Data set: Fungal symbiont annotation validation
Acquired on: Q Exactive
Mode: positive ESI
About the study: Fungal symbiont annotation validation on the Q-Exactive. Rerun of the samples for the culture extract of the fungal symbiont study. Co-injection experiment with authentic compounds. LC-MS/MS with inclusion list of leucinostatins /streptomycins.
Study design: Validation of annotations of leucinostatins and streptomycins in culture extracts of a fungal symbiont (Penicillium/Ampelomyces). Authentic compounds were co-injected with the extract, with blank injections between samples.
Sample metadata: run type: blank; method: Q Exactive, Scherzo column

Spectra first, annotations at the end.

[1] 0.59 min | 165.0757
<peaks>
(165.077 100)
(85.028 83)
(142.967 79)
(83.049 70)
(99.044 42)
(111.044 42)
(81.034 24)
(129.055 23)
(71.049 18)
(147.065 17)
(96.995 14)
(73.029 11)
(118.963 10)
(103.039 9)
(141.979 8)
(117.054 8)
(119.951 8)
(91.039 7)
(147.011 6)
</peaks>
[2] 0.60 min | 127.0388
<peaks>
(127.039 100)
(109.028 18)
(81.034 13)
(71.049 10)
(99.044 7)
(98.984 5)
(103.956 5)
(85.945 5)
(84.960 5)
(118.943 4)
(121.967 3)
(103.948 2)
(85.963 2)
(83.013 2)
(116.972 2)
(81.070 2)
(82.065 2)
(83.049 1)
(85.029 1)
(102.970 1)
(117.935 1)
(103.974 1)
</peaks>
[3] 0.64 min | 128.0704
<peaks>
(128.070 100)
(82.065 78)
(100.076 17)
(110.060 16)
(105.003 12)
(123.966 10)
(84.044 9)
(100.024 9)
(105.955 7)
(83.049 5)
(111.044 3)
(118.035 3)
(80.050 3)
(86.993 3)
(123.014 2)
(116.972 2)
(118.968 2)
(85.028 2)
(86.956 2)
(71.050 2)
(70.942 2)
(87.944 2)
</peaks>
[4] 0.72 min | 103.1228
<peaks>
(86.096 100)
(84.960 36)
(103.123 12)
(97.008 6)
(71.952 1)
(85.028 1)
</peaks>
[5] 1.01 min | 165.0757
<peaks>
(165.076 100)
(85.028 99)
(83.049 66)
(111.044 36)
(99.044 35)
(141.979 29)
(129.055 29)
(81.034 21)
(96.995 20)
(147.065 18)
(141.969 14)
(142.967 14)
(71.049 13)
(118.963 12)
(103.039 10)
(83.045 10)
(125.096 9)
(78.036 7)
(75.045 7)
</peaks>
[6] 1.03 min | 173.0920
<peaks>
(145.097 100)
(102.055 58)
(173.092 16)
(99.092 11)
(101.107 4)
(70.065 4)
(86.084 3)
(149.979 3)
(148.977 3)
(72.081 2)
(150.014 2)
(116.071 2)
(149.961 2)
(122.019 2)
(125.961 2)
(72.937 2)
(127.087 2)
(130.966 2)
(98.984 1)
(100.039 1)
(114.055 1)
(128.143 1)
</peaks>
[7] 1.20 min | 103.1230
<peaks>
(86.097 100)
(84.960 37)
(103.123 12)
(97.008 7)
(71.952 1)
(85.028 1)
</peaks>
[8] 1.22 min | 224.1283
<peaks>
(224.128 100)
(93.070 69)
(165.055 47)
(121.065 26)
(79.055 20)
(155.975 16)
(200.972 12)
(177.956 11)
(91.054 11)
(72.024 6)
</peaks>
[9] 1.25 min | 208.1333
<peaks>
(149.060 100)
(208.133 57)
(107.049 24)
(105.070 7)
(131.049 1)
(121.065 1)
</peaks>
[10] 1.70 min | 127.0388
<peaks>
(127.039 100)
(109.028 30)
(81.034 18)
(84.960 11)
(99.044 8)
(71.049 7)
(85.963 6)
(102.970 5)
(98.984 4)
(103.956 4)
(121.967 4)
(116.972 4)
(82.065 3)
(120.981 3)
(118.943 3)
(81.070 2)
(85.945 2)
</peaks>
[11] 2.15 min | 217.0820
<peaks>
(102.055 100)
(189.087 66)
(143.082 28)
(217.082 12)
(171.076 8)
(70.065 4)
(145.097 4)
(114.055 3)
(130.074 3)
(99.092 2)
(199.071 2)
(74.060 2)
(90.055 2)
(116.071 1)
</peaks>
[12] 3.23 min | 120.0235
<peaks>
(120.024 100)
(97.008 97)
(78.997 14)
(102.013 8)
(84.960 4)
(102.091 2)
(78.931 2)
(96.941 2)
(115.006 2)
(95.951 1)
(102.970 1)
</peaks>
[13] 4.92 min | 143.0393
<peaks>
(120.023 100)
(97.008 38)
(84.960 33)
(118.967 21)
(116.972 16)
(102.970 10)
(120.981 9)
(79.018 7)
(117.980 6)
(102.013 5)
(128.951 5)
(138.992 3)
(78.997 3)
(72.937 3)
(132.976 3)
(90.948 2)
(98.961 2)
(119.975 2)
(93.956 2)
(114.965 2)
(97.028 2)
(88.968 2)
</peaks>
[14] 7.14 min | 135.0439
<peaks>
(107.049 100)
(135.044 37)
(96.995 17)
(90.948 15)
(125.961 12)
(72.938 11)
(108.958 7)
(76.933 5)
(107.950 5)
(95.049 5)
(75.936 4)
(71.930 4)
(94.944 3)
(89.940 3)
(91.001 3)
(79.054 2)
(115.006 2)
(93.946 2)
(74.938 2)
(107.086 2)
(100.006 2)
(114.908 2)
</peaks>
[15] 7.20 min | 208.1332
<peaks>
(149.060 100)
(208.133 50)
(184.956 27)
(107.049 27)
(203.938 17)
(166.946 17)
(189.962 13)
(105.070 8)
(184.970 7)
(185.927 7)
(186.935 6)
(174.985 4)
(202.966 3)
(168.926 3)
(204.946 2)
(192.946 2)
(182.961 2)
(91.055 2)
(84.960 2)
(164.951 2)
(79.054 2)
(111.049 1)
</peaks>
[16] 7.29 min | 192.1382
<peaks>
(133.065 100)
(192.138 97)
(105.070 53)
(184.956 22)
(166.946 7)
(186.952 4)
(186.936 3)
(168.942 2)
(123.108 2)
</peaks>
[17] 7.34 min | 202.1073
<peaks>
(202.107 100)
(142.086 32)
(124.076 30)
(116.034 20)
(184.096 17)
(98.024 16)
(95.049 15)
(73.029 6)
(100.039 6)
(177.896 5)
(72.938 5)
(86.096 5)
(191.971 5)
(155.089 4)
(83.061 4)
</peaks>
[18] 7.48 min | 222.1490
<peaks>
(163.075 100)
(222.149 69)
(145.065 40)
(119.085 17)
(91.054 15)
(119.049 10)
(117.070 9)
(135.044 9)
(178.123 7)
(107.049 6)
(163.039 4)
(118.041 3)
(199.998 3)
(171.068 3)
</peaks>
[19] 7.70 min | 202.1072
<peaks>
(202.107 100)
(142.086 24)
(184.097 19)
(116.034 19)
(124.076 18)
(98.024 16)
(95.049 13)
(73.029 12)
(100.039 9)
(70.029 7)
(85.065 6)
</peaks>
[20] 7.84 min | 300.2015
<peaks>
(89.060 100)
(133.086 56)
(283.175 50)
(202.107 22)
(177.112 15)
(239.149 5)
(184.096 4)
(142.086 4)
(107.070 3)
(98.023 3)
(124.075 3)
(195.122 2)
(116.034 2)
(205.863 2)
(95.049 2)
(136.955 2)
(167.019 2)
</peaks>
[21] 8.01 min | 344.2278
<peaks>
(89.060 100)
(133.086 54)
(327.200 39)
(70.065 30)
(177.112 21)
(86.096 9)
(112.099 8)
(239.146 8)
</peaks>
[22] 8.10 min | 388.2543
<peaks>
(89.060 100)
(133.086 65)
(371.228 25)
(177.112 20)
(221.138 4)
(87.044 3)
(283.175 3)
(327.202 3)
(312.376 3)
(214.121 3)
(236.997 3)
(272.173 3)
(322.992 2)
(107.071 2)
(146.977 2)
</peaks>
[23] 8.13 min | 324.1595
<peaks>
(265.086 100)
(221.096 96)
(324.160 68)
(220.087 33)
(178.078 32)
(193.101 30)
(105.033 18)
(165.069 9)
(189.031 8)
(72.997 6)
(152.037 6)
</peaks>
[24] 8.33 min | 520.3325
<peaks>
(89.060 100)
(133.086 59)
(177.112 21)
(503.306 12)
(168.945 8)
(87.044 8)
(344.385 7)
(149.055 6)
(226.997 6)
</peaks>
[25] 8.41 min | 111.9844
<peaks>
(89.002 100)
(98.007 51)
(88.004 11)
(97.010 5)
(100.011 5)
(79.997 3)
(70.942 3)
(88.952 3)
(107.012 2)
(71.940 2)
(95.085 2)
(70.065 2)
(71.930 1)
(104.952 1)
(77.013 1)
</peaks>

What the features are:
1 (165.0757): Likely formula C6H12O5 ([M+H]+, ion C6H13O5+).
Possible structures (probability): 6% 1,5-anhydro-glucitol, OCC1OCC(O)C(O)C1O as [M+H]+; 5% Mannitol, OCC(O)C(O)C(O)C(O)CO as [M+H-H2O]+; 5% 2-[(1R)-1,2-dihydroxyethyl]oxolane-3,4-diol, OCC(O)C1OCC(O)C1O as [M+H]+; 5% 3,4,5-trihydroxy-2-(hydroxymethyl)pentanal, O=CC(CO)C(O)C(O)CO as [M+H]+; 79% other
Peaks: 71.049: C4H7O+ loss of C2H6O4; 73.029: C3H5O2+ loss of C3H8O3; 81.034: C5H5O+ loss of CH8O4; 83.049: C5H7O+ loss of CH6O4; 85.028: C4H5O2+ loss of C2H8O3; 91.039: C3H7O3+ loss of C3H6O2; 99.044: C5H7O2+ loss of CH6O3; 103.039: C4H7O3+ loss of C2H6O2; 111.044: C6H7O2+ loss of 3 H2O; 117.054: C5H9O3+ loss of CH4O2; 129.055: C6H9O3+ loss of 2 H2O; 147.065: C6H11O4+ loss of H2O; 165.077: C6H13O5+ (precursor)
2 (127.0388): Ion formula C6H7O3+; adduct and structure open. Another ion of the same compound would help confirm this.
Peaks: 71.049: C4H7O+ loss of C2O2; 81.034: C5H5O+ loss of CH2O2; 83.013: C4H3O2+ loss of C2H4O; 83.049: C5H7O+ loss of CO2; 85.029: C4H5O2+ loss of C2H2O; 99.044: C5H7O2+ loss of CO; 109.028: C6H5O2+ loss of H2O; 127.039: C6H7O3+ (precursor)
3 (128.0704): Ion formula C6H10NO2+; adduct and structure open.
Peaks: 80.050: C5H6N+ loss of CH4O2; 82.065: C5H8N+ loss of CH2O2; 83.049: C5H7O+ loss of CH3NO; 84.044: C4H6NO+ loss of C2H4O; 100.076: C5H10NO+ loss of CO; 110.060: C6H8NO+ loss of H2O; 111.044: C6H7O2+ loss of NH3; 128.070: C6H10NO2+ (precursor)
4 (103.1228): Likely formula C5H14N2 ([M+H]+, ion C5H15N2+).
Possible structures for C5H14N2 [M+H]+ (probability): 32% Cadaverine, NCCCCCN; 6% Dimethylaminopropylamine, CN(C)CCCN; 62% other
Peaks: 86.096: C5H12N+ loss of NH3; 103.123: C5H15N2+ (precursor)
5 (165.0757): Ion formula C6H13O5+; adduct and structure open.
Peaks: 71.049: C4H7O+ loss of C2H6O4; 75.045: C3H7O2+ loss of C3H6O3; 81.034: C5H5O+ loss of CH8O4; 83.049: C5H7O+ loss of CH6O4; 85.028: C4H5O2+ loss of C2H8O3; 99.044: C5H7O2+ loss of CH6O3; 103.039: C4H7O3+ loss of C2H6O2; 111.044: C6H7O2+ loss of 3 H2O; 129.055: C6H9O3+ loss of 2 H2O; 147.065: C6H11O4+ loss of H2O; 165.076: C6H13O5+ (precursor)
6 (173.0920): Likely formula C7H12N2O3 ([M+H]+, ion C7H13N2O3+).
Possible structures for C7H12N2O3 [M+H]+ (probability): 7% 1,4-dimethyl-5-oxopiperazine-2-carboxylic acid, CN1CC(C(=O)O)N(C)CC1=O; 6% 2-(4-methyl-2-oxopiperazin-1-yl)acetic acid, CN1CCN(CC(=O)O)C(=O)C1; 4% 2-(4-methyl-3-oxopiperazin-1-yl)acetic acid, CN1CCN(CC(=O)O)CC1=O; 83% other
Peaks: 70.065: C4H8N+; 99.092: C5H11N2+ loss of C2H2O3; 101.107: C5H13N2+ loss of C2O3; 102.055: C4H8NO2+ loss of C3H5NO; 145.097: C6H13N2O2+ loss of CO; 173.092: C7H13N2O3+ (precursor)
7 (103.1230): Likely formula C5H14N2 ([M+H]+, ion C5H15N2+). Class: Organonitrogen compounds.
Possible structures for C5H14N2 [M+H]+ (probability): 32% Cadaverine, NCCCCCN; 6% Dimethylaminopropylamine, CN(C)CCCN; 62% other
Peaks: 86.097: C5H12N+ loss of NH3; 103.123: C5H15N2+ (precursor)
8 (224.1283): Ion formula C12H18NO3+; adduct and structure open.
Peaks: 79.055: C6H7+; 91.054: C7H7+; 93.070: C7H9+; 121.065: C8H9O+; 165.055: C9H9O3+ loss of C3H9N; 224.128: C12H18NO3+ (precursor)
9 (208.1333): Ion formula C12H18NO2+; adduct and structure open.
Peaks: 105.070: C8H9+; 107.049: C7H7O+; 149.060: C9H9O2+ loss of C3H9N; 208.133: C12H18NO2+ (precursor)
10 (127.0388): Ion formula C6H7O3+; adduct and structure open. Another ion of the same compound would help confirm this.
Peaks: 71.049: C4H7O+ loss of C2O2; 81.034: C5H5O+ loss of CH2O2; 99.044: C5H7O2+ loss of CO; 109.028: C6H5O2+ loss of H2O; 127.039: C6H7O3+ (precursor)
11 (217.0820): Likely formula C8H12N2O5 ([M+H]+, ion C8H13N2O5+). Class: Carboxylic acids and derivatives.
Possible structures (probability): 22% 2-[4-(carboxymethyl)-3-oxopiperazin-1-yl]acetic acid, O=C(O)CN1CCN(CC(=O)O)C(=O)C1 as [M+H]+; 11% Ethylenediaminetriacetic acid, O=C(O)CNCCN(CC(=O)O)CC(=O)O as [M+H-H2O]+; 67% other
Peaks: 102.055: C4H8NO2+; 143.082: C6H11N2O2+ loss of C2H2O3; 171.076: C7H11N2O3+ loss of CH2O2; 189.087: C7H13N2O4+ loss of CO; 217.082: C8H13N2O5+ (precursor)
12 (120.0235): Unassigned.
13 (143.0393): No confident match or formula.
14 (135.0439): Ion formula C8H7O2+; adduct and structure open.
Possible structures (probability): 9% Mandelic acid, O=C(O)C(O)c1ccccc1 as [M+H-H2O]+; 5% Phenoxyacetic acid, O=C(O)COc1ccccc1 as [M+H-H2O]+; 4% 4-hydroxyphenylacetic acid, O=C(O)Cc1ccc(O)cc1 as [M+H-H2O]+; 4% 2-Coumaranone, O=C1Cc2ccccc2O1 as [M+H]+; 3% 3-Hydroxyphenylacetic acid, O=C(O)Cc1cccc(O)c1 as [M+H-H2O]+; 75% other
Peaks: 107.049: C7H7O+ loss of CO; 135.044: C8H7O2+ (precursor)
15 (208.1332): Ion formula C12H18NO2+; adduct and structure open.
Possible structures (probability): 10% C[N+](C)(C)Cc1ccc(CC(=O)O)cc1 as [M]+ (in silico); 5% Phenylalanine betaine, C[N+](C)(C)C(Cc1ccccc1)C(=O)[O-] as [M]+; 85% other
Peaks: 105.070: C8H9+; 107.049: C7H7O+; 149.060: C9H9O2+ loss of C3H9N; 208.133: C12H18NO2+ (precursor)
16 (192.1382): Ion formula C12H18NO+; adduct and structure open.
Possible structures for C12H18NO [M]+ (probability): 41% (4-acetylphenyl)methyl-trimethylazanium, CC(=O)c1ccc(C[N+](C)(C)C)cc1; 59% other
Peaks: 105.070: C8H9+ loss of C4H9NO; 133.065: C9H9O+ loss of C3H9N; 192.138: C12H18NO+ (precursor)
17 (202.1073): Ion formula C9H16NO4+; adduct and structure open.
Peaks: 73.029: C3H5O2+; 86.096: C5H12N+; 95.049: C6H7O+; 98.024: C4H4NO2+; 100.039: C4H6NO2+; 116.034: C4H6NO3+ loss of C5H10O; 124.076: C7H10NO+ loss of C2H6O3; 142.086: C7H12NO2+ loss of C2H4O2; 184.096: C9H14NO3+ loss of H2O; 202.107: C9H16NO4+ (precursor)
18 (222.1490): Ion formula C13H20NO2+; adduct and structure open.
Peaks: 91.054: C7H7+; 107.049: C7H7O+; 117.070: C9H9+; 119.049: C8H7O+; 119.085: C9H11+; 135.044: C8H7O2+ loss of C5H13N; 145.065: C10H9O+ loss of C3H11NO; 163.075: C10H11O2+ loss of C3H9N; 178.123: C11H16NO+ loss of C2H4O; 222.149: C13H20NO2+ (precursor)
19 (202.1072): Ion formula C9H16NO4+; adduct and structure open.
Peaks: 70.029: C3H4NO+; 73.029: C3H5O2+; 85.065: C5H9O+; 95.049: C6H7O+; 98.024: C4H4NO2+; 100.039: C4H6NO2+; 116.034: C4H6NO3+ loss of C5H10O; 124.076: C7H10NO+ loss of C2H6O3; 142.086: C7H12NO2+ loss of C2H4O2; 184.097: C9H14NO3+ loss of H2O; 202.107: C9H16NO4+ (precursor)
20 (300.2015): Ion formula C12H30NO7+; adduct and structure open.
Peaks: 89.060: C4H9O2+; 133.086: C6H13O3+; 202.107: C9H16NO4+ loss of C3H14O3; 239.149: C10H23O6+ loss of C2H7NO; 283.175: C12H27O7+ loss of NH3
21 (344.2278): Ion formula C14H34NO8+; adduct and structure open. Class: Organooxygen compounds.
Peaks: 89.060: C4H9O2+; 133.086: C6H13O3+; 177.112: C8H17O4+
22 (388.2543): [M+NH4]+ of C16H34O9: Octaethylene glycol, OCCOCCOCCOCCOCCOCCOCCOCCO.
Possible structures for C16H34O9 [M+NH4]+ (probability): 91% Octaethylene glycol, OCCOCCOCCOCCOCCOCCOCCOCCO; 9% other
Peaks: 89.060: C4H9O2+ (piece *CCOCCO); 133.086: C6H13O3+ (piece *CCOCCOCCO); 177.112: C8H17O4+ (piece *CCOCCOCCOCCO); 371.228: C16H35O9+ loss of NH3
23 (324.1595): Ion formula C20H22NO3+; adduct and structure open.
Peaks: 105.033: C7H5O+; 165.069: C13H9+; 178.078: C14H10+•; 193.101: C15H13+; 220.087: C16H12O+•; 221.096: C16H13O+; 265.086: C17H13O3+ loss of C3H9N; 324.160: C20H22NO3+ (precursor)
24 (520.3325): Level 2: undecaethylene glycol | C22H46O12 | [M+NH4]+ | OCCOCCOCCOCCOCCOCCOCCOCCOCCOCCOCCO.
Peaks: 87.044: C4H7O2+; 89.060: C4H9O2+ (piece *CCOCCO); 133.086: C6H13O3+ (piece *CCOCCOCCO); 177.112: C8H17O4+ (piece *CCOCCOCCOCCO); 503.306: C22H47O12+ loss of NH3
25 (111.9844): Unassigned.
